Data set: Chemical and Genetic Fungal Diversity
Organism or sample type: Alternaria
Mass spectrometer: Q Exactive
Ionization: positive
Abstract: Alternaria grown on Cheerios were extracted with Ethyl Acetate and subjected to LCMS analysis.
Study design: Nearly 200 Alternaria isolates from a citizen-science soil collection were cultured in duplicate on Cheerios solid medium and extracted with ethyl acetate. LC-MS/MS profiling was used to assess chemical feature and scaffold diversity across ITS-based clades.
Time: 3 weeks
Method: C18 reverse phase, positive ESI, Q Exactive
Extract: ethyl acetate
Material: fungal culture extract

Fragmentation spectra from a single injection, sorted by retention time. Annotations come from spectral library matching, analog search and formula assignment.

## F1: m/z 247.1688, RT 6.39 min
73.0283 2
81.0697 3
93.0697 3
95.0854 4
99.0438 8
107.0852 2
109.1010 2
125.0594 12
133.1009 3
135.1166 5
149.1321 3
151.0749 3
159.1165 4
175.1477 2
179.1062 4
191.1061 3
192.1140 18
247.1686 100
The ion is C16H23O2+. (p = 0.99)

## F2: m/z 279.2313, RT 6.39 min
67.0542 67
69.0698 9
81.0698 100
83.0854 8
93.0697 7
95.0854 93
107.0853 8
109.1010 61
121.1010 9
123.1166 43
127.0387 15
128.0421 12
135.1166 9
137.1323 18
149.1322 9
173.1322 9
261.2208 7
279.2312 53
Peaks explained: 109.1010 C8H13+, 95.0854 C7H11+, 81.0698 C6H9+, 67.0542 C5H7+. The ion is C18H31O2+. (p = 1.00)

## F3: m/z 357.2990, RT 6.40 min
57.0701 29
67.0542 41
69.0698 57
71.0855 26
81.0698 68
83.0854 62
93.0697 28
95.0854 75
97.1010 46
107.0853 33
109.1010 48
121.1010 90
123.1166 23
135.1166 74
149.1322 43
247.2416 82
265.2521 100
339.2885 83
Main product ions: 339.2885 C21H39O3+, 265.2521 C18H33O+, 247.2416 C18H31+, 135.1166 C10H15+, 121.1010 C9H13+, 95.0854 C7H11+. [M+H]+ of MG 18:1, C21H40O4; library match, given at the level the spectrum supports.

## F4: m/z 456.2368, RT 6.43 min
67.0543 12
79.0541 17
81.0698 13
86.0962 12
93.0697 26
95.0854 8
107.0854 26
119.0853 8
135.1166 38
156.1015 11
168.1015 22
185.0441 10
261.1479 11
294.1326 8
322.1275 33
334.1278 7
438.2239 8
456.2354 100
Assigned ions: 322.1275 C16H20NO6+, 135.1166 C10H15+. Ion formula probably C26H34NO6+. (p = 0.88)

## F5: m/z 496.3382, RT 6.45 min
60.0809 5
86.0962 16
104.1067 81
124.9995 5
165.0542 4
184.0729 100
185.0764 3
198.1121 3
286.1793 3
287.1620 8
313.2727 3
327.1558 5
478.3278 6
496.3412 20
Peaks explained: 287.1620 C11H28O6P+, 184.0729 C5H15NO4P+, 104.1067 C5H14NO+, 86.0962 C5H12N+. Fragments are those of a lysophosphatidylcholine. Mass fits LPC 16:0, C24H50NO7P, as [M+H]+.

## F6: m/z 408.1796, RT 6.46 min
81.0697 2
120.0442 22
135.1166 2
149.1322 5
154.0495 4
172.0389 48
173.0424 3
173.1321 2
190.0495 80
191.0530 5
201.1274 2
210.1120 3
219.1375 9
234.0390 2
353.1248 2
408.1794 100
Fragment formulas: 219.1375 C14H19O2+, 190.0495 C10H8NO3+, 172.0389 C10H6NO2+, 154.0495 C7H8NO3+, 149.1322 C11H17+, 120.0442 C7H6NO+. Ion formula probably C24H26NO5+. (p = 0.76)

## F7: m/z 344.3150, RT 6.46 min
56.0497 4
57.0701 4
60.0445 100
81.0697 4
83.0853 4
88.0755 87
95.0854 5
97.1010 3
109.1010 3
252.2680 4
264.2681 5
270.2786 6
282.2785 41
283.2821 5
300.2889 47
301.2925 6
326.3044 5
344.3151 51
Ion C20H42NO3+, likely [M+H]+ of C20H41NO3; structure open. (p = 0.70).
Candidates for C20H41NO3 [M+H]+, with the chance of each: 4-(hydroxymethyl)-2-methyl-6-tetradecyl-1,3-oxazinan-5-ol, CCCCCCCCCCCCCCC1OC(C)NC(CO)C1O: 0.39 | not listed: 0.61

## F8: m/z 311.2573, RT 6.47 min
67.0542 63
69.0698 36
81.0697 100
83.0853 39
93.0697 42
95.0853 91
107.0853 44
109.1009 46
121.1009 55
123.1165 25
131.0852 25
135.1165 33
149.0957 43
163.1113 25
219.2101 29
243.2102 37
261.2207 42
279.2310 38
Fragments: 121.1009 C9H13+, 109.1009 C8H13+, 107.0853 C8H11+, 95.0853 C7H11+, 81.0697 C6H9+, 67.0542 C5H7+. The ion is C19H35O3+. Likely class: Fatty Acyls. (p = 1.00)

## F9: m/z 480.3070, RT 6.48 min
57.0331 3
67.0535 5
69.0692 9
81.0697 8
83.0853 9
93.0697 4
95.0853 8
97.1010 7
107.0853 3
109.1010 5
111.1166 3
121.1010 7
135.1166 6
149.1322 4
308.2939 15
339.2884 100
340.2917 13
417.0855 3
Main product ions: 339.2884 C21H39O3+, 308.2939 C20H38NO+, 95.0853 C7H11+, 83.0853 C6H11+, 81.0697 C6H9+, 69.0692 C5H9+. Fragments are those of a lysophosphatidylethanolamine. Mass fits LPE 18:1, C23H46NO7P, as [M+H]+.

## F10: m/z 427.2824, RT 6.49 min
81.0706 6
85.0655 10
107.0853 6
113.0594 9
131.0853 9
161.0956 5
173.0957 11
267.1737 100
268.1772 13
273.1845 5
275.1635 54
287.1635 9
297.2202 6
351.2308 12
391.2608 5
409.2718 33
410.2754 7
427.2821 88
Fragments: 409.2718 C27H37O3+, 351.2308 C24H31O2+, 275.1635 C17H23O3+, 267.1737 C19H23O+. The ion is C27H39O4+. Likely class: Steroids and steroid derivatives. (p = 0.99)

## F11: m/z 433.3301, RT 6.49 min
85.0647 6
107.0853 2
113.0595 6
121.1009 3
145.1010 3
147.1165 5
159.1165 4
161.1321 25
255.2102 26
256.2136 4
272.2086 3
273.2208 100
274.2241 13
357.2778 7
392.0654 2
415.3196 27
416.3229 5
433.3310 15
Fragments: 415.3196 C27H43O3+, 273.2208 C19H29O+, 255.2102 C19H27+. Ion C27H45O4+, likely [M+H]+ of C27H44O4; structure open. (p = 0.96)

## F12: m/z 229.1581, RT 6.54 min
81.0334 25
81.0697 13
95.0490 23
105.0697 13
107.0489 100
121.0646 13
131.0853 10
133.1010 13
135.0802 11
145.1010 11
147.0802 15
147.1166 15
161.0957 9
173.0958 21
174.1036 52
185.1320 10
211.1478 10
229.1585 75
Fragments: 107.0489 C7H7O+, 81.0334 C5H5O+. The ion is C16H21O+. (p = 1.00)

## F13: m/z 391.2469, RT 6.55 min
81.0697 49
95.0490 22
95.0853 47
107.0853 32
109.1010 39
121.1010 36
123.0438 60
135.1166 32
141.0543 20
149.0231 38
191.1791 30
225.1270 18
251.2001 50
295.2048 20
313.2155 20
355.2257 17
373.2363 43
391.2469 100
Fragments: 251.2001 C16H27O2+, 123.0438 C7H7O2+, 81.0697 C6H9+. The ion is C23H35O5+. (p = 1.00)

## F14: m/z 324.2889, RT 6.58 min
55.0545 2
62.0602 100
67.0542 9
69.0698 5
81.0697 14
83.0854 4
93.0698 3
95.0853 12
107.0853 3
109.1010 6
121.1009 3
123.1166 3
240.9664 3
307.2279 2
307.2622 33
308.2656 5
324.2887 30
Fragment formulas: 307.2622 C20H35O2+, 95.0853 C7H11+, 81.0697 C6H9+, 62.0602 C2H8NO+. The ion is C20H38NO2+. (p = 1.00)

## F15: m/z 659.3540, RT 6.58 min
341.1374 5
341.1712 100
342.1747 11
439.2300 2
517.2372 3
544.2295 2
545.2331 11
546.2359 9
Unknown.

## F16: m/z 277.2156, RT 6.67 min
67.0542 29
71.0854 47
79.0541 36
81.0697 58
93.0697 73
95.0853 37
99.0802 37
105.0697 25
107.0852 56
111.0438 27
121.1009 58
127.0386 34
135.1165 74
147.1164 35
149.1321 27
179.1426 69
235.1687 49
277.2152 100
The ion is C18H29O2+. (p = 1.00)

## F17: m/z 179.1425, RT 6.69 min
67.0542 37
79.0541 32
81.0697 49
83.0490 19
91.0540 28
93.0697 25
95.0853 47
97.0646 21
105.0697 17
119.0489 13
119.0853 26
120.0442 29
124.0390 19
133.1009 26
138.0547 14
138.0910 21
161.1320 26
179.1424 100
Fragment formulas: 95.0853 C7H11+, 81.0697 C6H9+. The ion is C12H19O+. (p = 1.00)

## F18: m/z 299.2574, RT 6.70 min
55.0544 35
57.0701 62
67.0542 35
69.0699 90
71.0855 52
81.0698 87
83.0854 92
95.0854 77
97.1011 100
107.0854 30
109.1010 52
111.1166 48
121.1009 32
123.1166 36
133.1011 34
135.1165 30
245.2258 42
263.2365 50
Main product ions: 97.1011 C7H13+, 83.0854 C6H11+. The ion is C18H35O3+. (p = 1.00)

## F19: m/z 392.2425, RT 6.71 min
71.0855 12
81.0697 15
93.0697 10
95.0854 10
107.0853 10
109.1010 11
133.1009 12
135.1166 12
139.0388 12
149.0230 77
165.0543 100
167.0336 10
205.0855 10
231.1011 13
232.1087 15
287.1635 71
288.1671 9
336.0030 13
Ion C22H34NO5+, likely [M+NH4]+ of C22H30O5; structure open. (p = 0.95)

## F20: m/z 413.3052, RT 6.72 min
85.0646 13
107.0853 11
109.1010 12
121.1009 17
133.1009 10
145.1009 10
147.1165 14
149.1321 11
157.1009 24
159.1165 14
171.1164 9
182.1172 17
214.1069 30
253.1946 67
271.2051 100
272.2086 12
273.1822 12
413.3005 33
Assigned ions: 271.2051 C19H27O+, 253.1946 C19H25+, 157.1009 C12H13+. The ion is C27H41O3+. (p = 0.99)

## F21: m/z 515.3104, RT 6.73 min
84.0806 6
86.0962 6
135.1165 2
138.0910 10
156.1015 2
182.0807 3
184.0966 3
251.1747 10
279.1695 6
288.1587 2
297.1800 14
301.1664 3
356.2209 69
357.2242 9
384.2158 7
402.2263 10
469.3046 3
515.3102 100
Fragments: 356.2209 C22H30NO3+, 297.1800 C15H25N2O4+. Ion formula probably C29H43N2O6+. (p = 0.82)

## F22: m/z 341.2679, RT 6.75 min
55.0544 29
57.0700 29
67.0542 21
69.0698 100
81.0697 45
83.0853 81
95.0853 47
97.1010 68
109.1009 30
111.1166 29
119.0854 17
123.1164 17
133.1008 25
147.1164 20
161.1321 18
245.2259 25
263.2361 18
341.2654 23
Fragments: 97.1010 C7H13+, 95.0853 C7H11+, 83.0853 C6H11+, 69.0698 C5H9+. The ion is C20H37O4+. (p = 1.00)

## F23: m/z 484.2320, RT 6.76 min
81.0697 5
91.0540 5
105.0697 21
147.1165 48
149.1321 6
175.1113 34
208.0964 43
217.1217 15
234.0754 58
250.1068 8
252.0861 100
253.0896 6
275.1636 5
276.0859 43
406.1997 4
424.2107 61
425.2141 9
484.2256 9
Peaks explained: 424.2107 C25H30NO5+, 252.0861 C12H14NO5+. The ion is C27H34NO7+. (p = 0.94)

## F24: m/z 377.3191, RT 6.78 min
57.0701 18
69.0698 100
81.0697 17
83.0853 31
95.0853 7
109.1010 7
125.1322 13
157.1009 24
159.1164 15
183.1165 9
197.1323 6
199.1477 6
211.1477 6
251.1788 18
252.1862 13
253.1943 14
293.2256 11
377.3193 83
Fragments: 251.1788 C19H23+, 157.1009 C12H13+, 83.0853 C6H11+, 69.0698 C5H9+. The ion is C28H41+. Likely class: Steroids and steroid derivatives. (p = 1.00)

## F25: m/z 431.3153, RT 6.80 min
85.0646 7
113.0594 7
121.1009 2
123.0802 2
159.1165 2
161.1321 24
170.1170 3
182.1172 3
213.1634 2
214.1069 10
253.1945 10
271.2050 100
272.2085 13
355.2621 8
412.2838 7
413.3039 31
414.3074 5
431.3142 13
Main product ions: 413.3039 C27H41O3+, 271.2050 C19H27O+. Ion C27H43O4+, likely [M+H]+ of C27H42O4; structure open. (p = 0.96)

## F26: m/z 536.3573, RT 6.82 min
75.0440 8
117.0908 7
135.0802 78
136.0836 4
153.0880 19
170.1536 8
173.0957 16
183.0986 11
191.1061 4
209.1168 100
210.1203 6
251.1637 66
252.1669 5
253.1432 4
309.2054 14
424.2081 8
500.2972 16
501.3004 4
Main product ions: 251.1637 C15H23O3+, 209.1168 C12H17O3+, 173.0957 C12H13O+, 135.0802 C9H11O+. Ion C30H50NO7+, likely [M+NH4]+ of C30H46O7; structure open. (p = 0.95)

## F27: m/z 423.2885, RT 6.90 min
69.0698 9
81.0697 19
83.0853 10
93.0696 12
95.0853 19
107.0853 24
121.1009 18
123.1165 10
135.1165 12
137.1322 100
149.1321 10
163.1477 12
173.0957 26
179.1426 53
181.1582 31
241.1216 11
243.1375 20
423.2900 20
Peaks explained: 179.1426 C12H19O+, 137.1322 C10H17+. Ion formula probably C28H39O3+. (p = 0.81)

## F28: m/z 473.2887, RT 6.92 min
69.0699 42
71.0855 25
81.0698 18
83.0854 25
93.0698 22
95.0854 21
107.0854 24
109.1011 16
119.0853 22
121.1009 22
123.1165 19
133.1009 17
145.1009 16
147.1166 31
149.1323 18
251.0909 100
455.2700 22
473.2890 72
The ion is C28H41O6+. (p = 0.99).
Candidates for C28H40O6 [M+H]+, with the chance of each: Macrocarpal E, CC(C)CC(c1c(O)c(C=O)c(O)c(C=O)c1O)C1CCC(C)C2=CC(C(C)(C)O)CCC21C: 0.19 | CC(C)CC(=O)c1c(O)c(C=O)c(O)c(CC2(C)CC3C(C2)C(C)(O)CCC2C3C2(C)C)c1O: 0.10 | CC(C)CC(=O)c1c(O)c(C=O)c(O)c(CC2(C)CCC3C2=CC(C(C)(C)O)CCC3C)c1O: 0.06 | C=C1CCC(Cc2c(O)c(C=O)c(O)c(C(=O)CC(C)C)c2O)C2(C)CCC(C(C)(C)O)CC12: 0.06 | CC(C)CC(=O)c1c(O)c(C=O)c(O)c(CC2(C)CCC3C2C2C(CCC3(C)O)C2(C)C)c1O: 0.04 | not listed: 0.55

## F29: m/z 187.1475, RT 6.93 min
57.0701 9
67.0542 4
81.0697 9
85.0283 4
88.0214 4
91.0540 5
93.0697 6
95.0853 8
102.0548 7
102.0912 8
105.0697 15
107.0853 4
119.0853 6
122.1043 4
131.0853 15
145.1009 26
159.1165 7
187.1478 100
Peaks explained: 145.1009 C11H13+, 131.0853 C10H11+, 105.0697 C8H9+, 95.0853 C7H11+, 81.0697 C6H9+, 57.0701 C4H9+. The ion is C14H19+. (p = 0.99)
